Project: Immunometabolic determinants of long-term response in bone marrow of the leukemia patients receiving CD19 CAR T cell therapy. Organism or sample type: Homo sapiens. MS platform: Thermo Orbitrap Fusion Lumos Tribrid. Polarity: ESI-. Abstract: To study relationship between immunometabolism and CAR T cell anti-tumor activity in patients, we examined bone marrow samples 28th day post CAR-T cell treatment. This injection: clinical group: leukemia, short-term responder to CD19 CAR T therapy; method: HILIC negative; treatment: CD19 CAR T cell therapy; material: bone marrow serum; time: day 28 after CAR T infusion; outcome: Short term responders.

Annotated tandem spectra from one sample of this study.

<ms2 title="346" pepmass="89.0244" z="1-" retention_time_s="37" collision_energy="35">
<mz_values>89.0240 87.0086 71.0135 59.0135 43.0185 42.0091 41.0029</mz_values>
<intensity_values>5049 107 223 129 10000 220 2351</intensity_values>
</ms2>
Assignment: Composition C3H5O3-; not identified further. Possibly formed in the source. Confidence 1.00.
Peak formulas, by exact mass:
- m/z 41.0029 C2HO-
- m/z 43.0185 C2H3O-
- m/z 89.0240 C3H5O3- precursor

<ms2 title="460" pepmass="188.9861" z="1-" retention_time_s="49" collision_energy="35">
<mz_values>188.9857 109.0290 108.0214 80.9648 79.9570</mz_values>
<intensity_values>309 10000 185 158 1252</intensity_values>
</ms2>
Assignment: Ion C6H5O5S-, likely [M-H]- of C6H6O5S; structure open. Confidence 1.00.
Candidates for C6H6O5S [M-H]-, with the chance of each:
- 0.17 Pyrocatechol sulfate, O=S(=O)(O)Oc1ccccc1O
- 0.05 Quinol sulfate, O=S(=O)(O)Oc1ccc(O)cc1
- 0.78 not listed
Peak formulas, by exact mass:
- m/z 109.0290 C6H5O2-
- m/z 188.9857 C6H5O5S- precursor

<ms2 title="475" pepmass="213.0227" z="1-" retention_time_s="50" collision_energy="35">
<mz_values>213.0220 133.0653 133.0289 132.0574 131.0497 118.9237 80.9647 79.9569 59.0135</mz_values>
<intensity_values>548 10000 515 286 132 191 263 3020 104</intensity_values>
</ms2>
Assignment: Ion C9H9O4S-, likely [M-H]- of C9H10O4S; structure open. Class: Organic sulfuric acids and derivatives. Confidence 1.00.
Candidates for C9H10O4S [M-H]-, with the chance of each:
- 0.13 (4-prop-1-enylphenyl) hydrogen sulfate, CC=Cc1ccc(OS(=O)(=O)O)cc1 (in silico)
- 0.87 not listed
Peak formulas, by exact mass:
- m/z 133.0289 C8H5O2-
- m/z 133.0653 C9H9O-
- m/z 213.0220 C9H9O4S- precursor

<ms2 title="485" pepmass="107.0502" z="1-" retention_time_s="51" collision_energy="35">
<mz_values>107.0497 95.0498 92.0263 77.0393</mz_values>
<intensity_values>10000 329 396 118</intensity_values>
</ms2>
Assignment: Composition C7H7O-; not identified further. Class: Phenols. Possibly formed in the source. Confidence 1.00.
Peak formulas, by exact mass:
- m/z 77.0393 C6H5-
- m/z 92.0263 C6H4O-•
- m/z 107.0497 C7H7O- precursor

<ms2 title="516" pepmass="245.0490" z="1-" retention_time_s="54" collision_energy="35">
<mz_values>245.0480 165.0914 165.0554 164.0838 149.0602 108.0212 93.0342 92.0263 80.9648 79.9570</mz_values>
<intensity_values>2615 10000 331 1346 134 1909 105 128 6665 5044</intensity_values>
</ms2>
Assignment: Ion C10H13O5S-, likely [M-H]- of C10H14O5S; structure open. Class: Organic sulfuric acids and derivatives. Confidence 0.99.
Candidates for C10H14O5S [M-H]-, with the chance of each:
- 0.29 (3-tert-butyl-4-hydroxyphenyl) hydrogen sulfate, CC(C)(C)c1cc(OS(=O)(=O)O)ccc1O
- 0.06 (2-tert-butyl-4-hydroxyphenyl) hydrogen sulfate, CC(C)(C)c1cc(O)ccc1OS(=O)(=O)O (in silico)
- 0.65 not listed
Peak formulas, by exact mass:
- m/z 80.9648 HO3S-
- m/z 108.0212 C6H4O2-•
- m/z 164.0838 C10H12O2-•
- m/z 165.0914 C10H13O2-
- m/z 245.0480 C10H13O5S- precursor

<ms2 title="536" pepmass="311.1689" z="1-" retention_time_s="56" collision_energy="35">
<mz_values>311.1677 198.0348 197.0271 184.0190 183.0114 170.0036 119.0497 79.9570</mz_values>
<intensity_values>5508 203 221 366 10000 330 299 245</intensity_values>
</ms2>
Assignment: Ion C17H27O3S-, likely [M-H]- of C17H28O3S; structure open. Class: Benzene and substituted derivatives. Confidence 0.99.
Candidates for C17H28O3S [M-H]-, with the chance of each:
- 0.13 4-undecan-3-ylbenzenesulfonic acid, CCCCCCCCC(CC)c1ccc(S(=O)(=O)O)cc1
- 0.11 4-undecan-6-ylbenzenesulfonic acid, CCCCCC(CCCCC)c1ccc(S(=O)(=O)O)cc1
- 0.07 C11-LAS, CCCCCCC(CCCC)c1ccc(S(=O)(=O)O)cc1
- 0.07 4-undecan-2-ylbenzenesulfonic acid, CCCCCCCCCC(C)c1ccc(S(=O)(=O)O)cc1
- 0.62 not listed
Peak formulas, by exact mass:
- m/z 183.0114 C8H7O3S-
- m/z 311.1677 C17H27O3S- precursor

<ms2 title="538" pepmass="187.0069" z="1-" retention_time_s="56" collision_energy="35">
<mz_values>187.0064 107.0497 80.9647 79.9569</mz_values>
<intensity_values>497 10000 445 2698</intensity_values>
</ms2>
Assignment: Ion C7H7O4S-, likely [M-H]- of C7H8O4S; structure open. Class: Organic sulfuric acids and derivatives. Confidence 1.00.
Candidates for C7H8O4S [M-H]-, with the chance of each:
- 0.47 p-Cresol sulfate, Cc1ccc(OS(=O)(=O)O)cc1
- 0.05 o-cresol sulfate, Cc1ccccc1OS(=O)(=O)O
- 0.48 not listed
Peak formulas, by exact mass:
- m/z 80.9647 HO3S-
- m/z 107.0497 C7H7O-
- m/z 187.0064 C7H7O4S- precursor

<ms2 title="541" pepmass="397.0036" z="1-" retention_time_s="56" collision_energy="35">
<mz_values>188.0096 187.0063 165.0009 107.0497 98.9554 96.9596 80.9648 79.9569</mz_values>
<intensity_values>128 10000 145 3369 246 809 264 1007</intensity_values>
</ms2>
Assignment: Composition C14H14NaO8S2-; not identified further. Another ion of the same compound would help confirm this. Confidence 0.96.
Peak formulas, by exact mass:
- m/z 96.9596 HO4S-
- m/z 107.0497 C7H7O-
- m/z 187.0063 C7H7O4S-

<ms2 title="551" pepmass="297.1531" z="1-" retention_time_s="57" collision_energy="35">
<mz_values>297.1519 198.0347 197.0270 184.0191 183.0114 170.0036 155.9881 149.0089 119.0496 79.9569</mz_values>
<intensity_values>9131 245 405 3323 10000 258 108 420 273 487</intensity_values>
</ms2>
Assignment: Ion C16H25O3S-, likely [M-H]- of C16H26O3S; structure open. Class: Benzene and substituted derivatives. Confidence 1.00.
Candidates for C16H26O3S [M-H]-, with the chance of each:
- 0.12 4-decan-3-ylbenzenesulfonic acid, CCCCCCCC(CC)c1ccc(S(=O)(=O)O)cc1
- 0.07 4-decan-2-ylbenzenesulfonic acid, CCCCCCCCC(C)c1ccc(S(=O)(=O)O)cc1
- 0.05 4-decylbenzenesulfonic acid, CCCCCCCCCCc1ccc(S(=O)(=O)O)cc1
- 0.04 4-decan-5-ylbenzenesulfonic acid, CCCCCC(CCCC)c1ccc(S(=O)(=O)O)cc1
- 0.04 C10-LAS, CCCCCCC(CCC)c1ccc(S(=O)(=O)O)cc1
- 0.68 not listed
Peak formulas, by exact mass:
- m/z 183.0114 C8H7O3S-
- m/z 184.0191 C8H8O3S-•
- m/z 197.0270 C9H9O3S-
- m/z 297.1519 C16H25O3S- precursor

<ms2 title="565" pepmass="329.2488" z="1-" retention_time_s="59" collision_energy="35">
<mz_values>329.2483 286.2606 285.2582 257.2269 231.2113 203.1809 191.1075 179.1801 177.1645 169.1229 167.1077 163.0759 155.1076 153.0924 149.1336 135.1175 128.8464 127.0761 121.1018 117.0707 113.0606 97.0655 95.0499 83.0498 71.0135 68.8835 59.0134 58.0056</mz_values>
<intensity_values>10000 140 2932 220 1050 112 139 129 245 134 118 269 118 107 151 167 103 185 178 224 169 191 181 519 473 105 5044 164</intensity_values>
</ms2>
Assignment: Ion C22H33O2-, likely [M-H]- of C22H34O2; structure open. Class: Fatty Acyls. Confidence 0.94.
Peak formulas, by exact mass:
- m/z 59.0134 C2H3O2-
- m/z 71.0135 C3H3O2-
- m/z 83.0498 C5H7O-
- m/z 117.0707 C9H9-
- m/z 163.0759 C10H11O2-
- m/z 177.1645 C13H21-
- m/z 231.2113 C17H27-
- m/z 257.2269 C19H29-
- m/z 285.2582 C21H33-
- m/z 329.2483 C22H33O2- precursor

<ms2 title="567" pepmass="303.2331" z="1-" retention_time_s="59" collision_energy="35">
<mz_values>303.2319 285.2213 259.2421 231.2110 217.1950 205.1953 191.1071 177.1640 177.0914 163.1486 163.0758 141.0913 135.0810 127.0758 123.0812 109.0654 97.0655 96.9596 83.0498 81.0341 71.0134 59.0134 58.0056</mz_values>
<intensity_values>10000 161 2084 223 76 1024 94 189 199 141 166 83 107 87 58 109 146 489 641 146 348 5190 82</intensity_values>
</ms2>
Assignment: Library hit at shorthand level: FA 20:4 | C20H32O2 | [M-H]-. (fatty acid).
Peak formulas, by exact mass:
- m/z 59.0134 C2H3O2-
- m/z 71.0134 C3H3O2-
- m/z 83.0498 C5H7O-
- m/z 163.0758 C10H11O2-
- m/z 177.0914 C11H13O2-
- m/z 177.1640 C13H21-
- m/z 191.1071 C12H15O2-
- m/z 205.1953 C15H25-
- m/z 217.1950 C16H25-
- m/z 231.2110 C17H27-
- m/z 259.2421 C19H31-
- m/z 285.2213 C20H29O-
- m/z 303.2319 C20H31O2- precursor

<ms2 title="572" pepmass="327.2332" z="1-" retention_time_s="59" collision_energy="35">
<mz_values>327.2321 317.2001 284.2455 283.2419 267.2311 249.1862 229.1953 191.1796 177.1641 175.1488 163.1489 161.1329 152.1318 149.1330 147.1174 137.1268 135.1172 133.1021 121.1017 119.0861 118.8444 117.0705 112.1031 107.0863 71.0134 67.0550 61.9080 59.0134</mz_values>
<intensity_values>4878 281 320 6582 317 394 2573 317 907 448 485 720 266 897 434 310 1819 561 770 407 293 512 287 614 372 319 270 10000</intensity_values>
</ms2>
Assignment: C22H32O2, seen as [M-H]-: FA 22:6. The chain is known only by its carbons and double bonds. (fatty acid).
Peak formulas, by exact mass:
- m/z 59.0134 C2H3O2-
- m/z 71.0134 C3H3O2-
- m/z 107.0863 C8H11-
- m/z 117.0705 C9H9-
- m/z 119.0861 C9H11-
- m/z 121.1017 C9H13-
- m/z 133.1021 C10H13-
- m/z 135.1172 C10H15-
- m/z 147.1174 C11H15-
- m/z 149.1330 C11H17-
- m/z 161.1329 C12H17-
- m/z 163.1489 C12H19-
- m/z 175.1488 C13H19-
- m/z 177.1641 C13H21-
- m/z 191.1796 C14H23-
- m/z 229.1953 C17H25-
- m/z 283.2419 C21H31-
- m/z 327.2321 C22H31O2- precursor

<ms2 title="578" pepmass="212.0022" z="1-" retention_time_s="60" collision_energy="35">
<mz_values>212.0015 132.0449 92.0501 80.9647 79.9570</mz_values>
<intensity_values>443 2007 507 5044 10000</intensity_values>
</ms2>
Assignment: Ion C8H6NO4S-, likely [M-H]- of C8H7NO4S; structure open. Class: Organic sulfuric acids and derivatives. Confidence 0.98.
Candidates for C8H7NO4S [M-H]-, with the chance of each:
- 0.30 Indoxyl sulfate, O=S(=O)(O)Oc1c[nH]c2ccccc12
- 0.03 O=S(=O)(O)Oc1ccc2[nH]ccc2c1 (in silico)
- 0.67 not listed
Peak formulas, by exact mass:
- m/z 80.9647 HO3S-
- m/z 92.0501 C6H6N-
- m/z 132.0449 C8H6NO-
- m/z 212.0015 C8H6NO4S- precursor

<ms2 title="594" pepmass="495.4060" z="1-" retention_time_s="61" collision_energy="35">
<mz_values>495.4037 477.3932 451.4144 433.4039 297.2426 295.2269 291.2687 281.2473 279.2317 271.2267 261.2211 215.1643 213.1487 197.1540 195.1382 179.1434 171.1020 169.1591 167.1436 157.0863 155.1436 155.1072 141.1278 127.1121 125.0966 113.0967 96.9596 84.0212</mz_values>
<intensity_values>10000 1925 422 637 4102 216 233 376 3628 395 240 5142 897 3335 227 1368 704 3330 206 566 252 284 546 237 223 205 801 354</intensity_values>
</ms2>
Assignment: Composition C30H55O5-; not identified further. Confidence 1.00.
Peak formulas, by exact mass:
- m/z 125.0966 C8H13O-
- m/z 127.1121 C8H15O-
- m/z 141.1278 C9H17O-
- m/z 155.1072 C9H15O2-
- m/z 155.1436 C10H19O-
- m/z 157.0863 C8H13O3-
- m/z 169.1591 C11H21O-
- m/z 171.1020 C9H15O3-
- m/z 179.1434 C12H19O-
- m/z 195.1382 C12H19O2-
- m/z 197.1540 C12H21O2-
- m/z 213.1487 C12H21O3-
- m/z 215.1643 C12H23O3-
- m/z 261.2211 C18H29O-
- m/z 271.2267 C16H31O3-
- m/z 279.2317 C18H31O2-
- m/z 281.2473 C18H33O2-
- m/z 291.2687 C20H35O-
- m/z 295.2269 C18H31O3-
- m/z 297.2426 C18H33O3-
- m/z 433.4039 C29H53O2-
- m/z 451.4144 C29H55O3-
- m/z 477.3932 C30H53O4-
- m/z 495.4037 C30H55O5- precursor

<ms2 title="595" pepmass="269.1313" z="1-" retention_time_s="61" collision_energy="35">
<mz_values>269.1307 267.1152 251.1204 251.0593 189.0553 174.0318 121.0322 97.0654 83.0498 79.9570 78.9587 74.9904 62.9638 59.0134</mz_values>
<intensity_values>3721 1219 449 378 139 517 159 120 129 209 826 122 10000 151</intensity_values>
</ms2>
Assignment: Ion C14H22O3P-, likely [M-H]- of C14H23O3P; structure open. Class: Benzene and substituted derivatives. Confidence 0.92.
Candidates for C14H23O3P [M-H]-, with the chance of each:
- 0.06 (2,4-ditert-butylphenyl) dihydrogen phosphite, CC(C)(C)c1ccc(OP(O)O)c(C(C)(C)C)c1
- 0.05 8-phenyloctyl dihydrogen phosphite, OP(O)OCCCCCCCCc1ccccc1
- 0.89 not listed
Peak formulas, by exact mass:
- m/z 78.9587 O3P-
- m/z 269.1307 C14H22O3P- precursor

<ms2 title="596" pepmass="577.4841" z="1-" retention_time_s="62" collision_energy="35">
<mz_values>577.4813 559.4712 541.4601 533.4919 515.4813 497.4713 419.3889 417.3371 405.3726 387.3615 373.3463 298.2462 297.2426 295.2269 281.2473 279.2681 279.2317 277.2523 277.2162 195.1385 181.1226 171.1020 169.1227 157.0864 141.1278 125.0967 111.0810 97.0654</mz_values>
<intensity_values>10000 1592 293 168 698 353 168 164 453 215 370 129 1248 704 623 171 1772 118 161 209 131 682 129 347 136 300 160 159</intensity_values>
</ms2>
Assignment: Composition C36H65O5-; not identified further. Class: Fatty Acyls. Confidence 0.99.
Peak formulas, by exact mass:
- m/z 97.0654 C6H9O-
- m/z 111.0810 C7H11O-
- m/z 125.0967 C8H13O-
- m/z 141.1278 C9H17O-
- m/z 157.0864 C8H13O3-
- m/z 169.1227 C10H17O2-
- m/z 171.1020 C9H15O3-
- m/z 181.1226 C11H17O2-
- m/z 195.1385 C12H19O2-
- m/z 277.2162 C18H29O2-
- m/z 277.2523 C19H33O-
- m/z 279.2317 C18H31O2-
- m/z 279.2681 C19H35O-
- m/z 281.2473 C18H33O2-
- m/z 295.2269 C18H31O3-
- m/z 297.2426 C18H33O3-
- m/z 373.3463 C26H45O-
- m/z 387.3615 C27H47O-
- m/z 405.3726 C27H49O2-
- m/z 497.4713 C35H61O-
- m/z 515.4813 C35H63O2-
- m/z 533.4919 C35H65O3-
- m/z 541.4601 C36H61O3-
- m/z 559.4712 C36H63O4-
- m/z 577.4813 C36H65O5- precursor

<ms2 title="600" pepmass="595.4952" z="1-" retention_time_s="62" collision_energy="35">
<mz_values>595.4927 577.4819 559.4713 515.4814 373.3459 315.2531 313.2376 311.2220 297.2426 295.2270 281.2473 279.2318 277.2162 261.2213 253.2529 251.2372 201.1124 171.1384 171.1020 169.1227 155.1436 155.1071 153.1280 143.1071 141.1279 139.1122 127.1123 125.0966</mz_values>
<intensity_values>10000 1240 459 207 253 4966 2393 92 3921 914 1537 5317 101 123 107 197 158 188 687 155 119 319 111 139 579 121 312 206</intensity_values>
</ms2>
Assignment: Composition C36H67O6-; not identified further. Class: Fatty Acyls. Confidence 0.98.
Peak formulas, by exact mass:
- m/z 127.1123 C8H15O-
- m/z 141.1279 C9H17O-
- m/z 155.1071 C9H15O2-
- m/z 171.1020 C9H15O3-
- m/z 279.2318 C18H31O2-
- m/z 281.2473 C18H33O2-
- m/z 295.2270 C18H31O3-
- m/z 297.2426 C18H33O3-
- m/z 313.2376 C18H33O4-
- m/z 315.2531 C18H35O4-
- m/z 373.3459 C26H45O-
- m/z 559.4713 C36H63O4-
- m/z 577.4819 C36H65O5-
- m/z 595.4927 C36H67O6- precursor

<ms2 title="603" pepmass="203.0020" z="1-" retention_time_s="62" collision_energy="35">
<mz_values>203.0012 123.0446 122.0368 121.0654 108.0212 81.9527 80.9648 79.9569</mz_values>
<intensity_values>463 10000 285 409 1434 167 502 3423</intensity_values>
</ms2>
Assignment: Ion C7H7O5S-, likely [M-H]- of C7H8O5S; structure open. Class: Organic sulfuric acids and derivatives. Confidence 0.99.
Candidates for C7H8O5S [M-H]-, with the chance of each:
- 0.26 2-Methoxyphenol sulfate, COc1ccccc1OS(=O)(=O)O
- 0.07 3-Methoxyphenol sulfate, COc1cccc(OS(=O)(=O)O)c1
- 0.67 not listed
Peak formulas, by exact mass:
- m/z 80.9648 HO3S-
- m/z 108.0212 C6H4O2-•
- m/z 123.0446 C7H7O2-
- m/z 203.0012 C7H7O5S- precursor

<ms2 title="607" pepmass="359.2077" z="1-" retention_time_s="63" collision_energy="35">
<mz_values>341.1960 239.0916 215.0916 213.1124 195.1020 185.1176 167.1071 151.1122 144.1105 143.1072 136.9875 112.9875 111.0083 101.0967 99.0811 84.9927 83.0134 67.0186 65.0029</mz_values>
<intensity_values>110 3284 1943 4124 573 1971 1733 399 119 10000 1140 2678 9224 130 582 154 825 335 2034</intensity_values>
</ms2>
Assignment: Ion C18H31O7-, likely [M-H]- of C18H32O7; structure open. Class: Carboxylic acids and derivatives. Confidence 1.00.
Candidates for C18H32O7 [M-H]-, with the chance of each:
- 0.57 CCCCCCOC(=O)CC(O)(CC(=O)OCCCCCC)C(=O)O
- 0.06 5-hexoxy-3-hexoxycarbonyl-3-hydroxy-5-oxopentanoic acid, CCCCCCOC(=O)CC(O)(CC(=O)O)C(=O)OCCCCCC
- 0.37 not listed
Peak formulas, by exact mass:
- m/z 65.0029 C4HO-
- m/z 83.0134 C4H3O2-
- m/z 99.0811 C6H11O-
- m/z 111.0083 C5H3O3-
- m/z 112.9875 C4HO4-
- m/z 143.1072 C8H15O2-
- m/z 167.1071 C10H15O2-
- m/z 185.1176 C10H17O3-
- m/z 195.1020 C11H15O3-
- m/z 213.1124 C11H17O4-
- m/z 215.0916 C10H15O5-

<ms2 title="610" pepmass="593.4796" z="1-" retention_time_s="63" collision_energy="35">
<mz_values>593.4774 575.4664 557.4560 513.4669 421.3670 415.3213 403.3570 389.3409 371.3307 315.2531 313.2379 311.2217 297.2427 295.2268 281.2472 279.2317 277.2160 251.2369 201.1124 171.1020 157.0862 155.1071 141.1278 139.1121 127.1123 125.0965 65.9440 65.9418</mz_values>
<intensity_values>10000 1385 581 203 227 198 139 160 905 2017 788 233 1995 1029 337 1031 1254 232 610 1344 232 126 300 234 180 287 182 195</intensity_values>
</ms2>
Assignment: Ion C36H65O6-, likely [M-H]- of C36H66O6; structure open. Class: Fatty Acyls. Confidence 0.93.
Peak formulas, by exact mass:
- m/z 125.0965 C8H13O-
- m/z 127.1123 C8H15O-
- m/z 139.1121 C9H15O-
- m/z 141.1278 C9H17O-
- m/z 155.1071 C9H15O2-
- m/z 157.0862 C8H13O3-
- m/z 171.1020 C9H15O3-
- m/z 201.1124 C10H17O4-
- m/z 251.2369 C17H31O-
- m/z 277.2160 C18H29O2-
- m/z 279.2317 C18H31O2-
- m/z 281.2472 C18H33O2-
- m/z 295.2268 C18H31O3-
- m/z 297.2427 C18H33O3-
- m/z 311.2217 C18H31O4-
- m/z 313.2379 C18H33O4-
- m/z 315.2531 C18H35O4-
- m/z 371.3307 C26H43O-
- m/z 389.3409 C26H45O2-
- m/z 403.3570 C27H47O2-
- m/z 421.3670 C27H49O3-
- m/z 557.4560 C36H61O4-
- m/z 575.4664 C36H63O5-
- m/z 593.4774 C36H65O6- precursor

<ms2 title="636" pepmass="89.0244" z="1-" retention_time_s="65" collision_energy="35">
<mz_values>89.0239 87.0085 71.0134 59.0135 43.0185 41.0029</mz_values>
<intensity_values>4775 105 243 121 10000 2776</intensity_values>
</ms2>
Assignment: Composition C3H5O3-; not identified further. Confidence 1.00.
Peak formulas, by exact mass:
- m/z 41.0029 C2HO-
- m/z 43.0185 C2H3O-
- m/z 89.0239 C3H5O3- precursor

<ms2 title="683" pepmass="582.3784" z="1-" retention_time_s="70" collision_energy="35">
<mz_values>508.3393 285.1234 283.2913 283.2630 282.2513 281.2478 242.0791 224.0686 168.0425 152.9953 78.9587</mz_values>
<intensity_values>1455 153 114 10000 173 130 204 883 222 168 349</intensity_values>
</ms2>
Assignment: C26H54NO7P, seen as [M+CH3COO]-: LPC 18:0. The spectrum gives chain length, not branching or attachment site. (lysophosphatidylcholine).
Peak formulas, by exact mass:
- m/z 78.9587 O3P-
- m/z 152.9953 C3H6O5P-
- m/z 168.0425 C4H11NO4P-
- m/z 224.0686 C7H15NO5P-
- m/z 242.0791 C7H17NO6P-
- m/z 283.2630 C18H35O2-
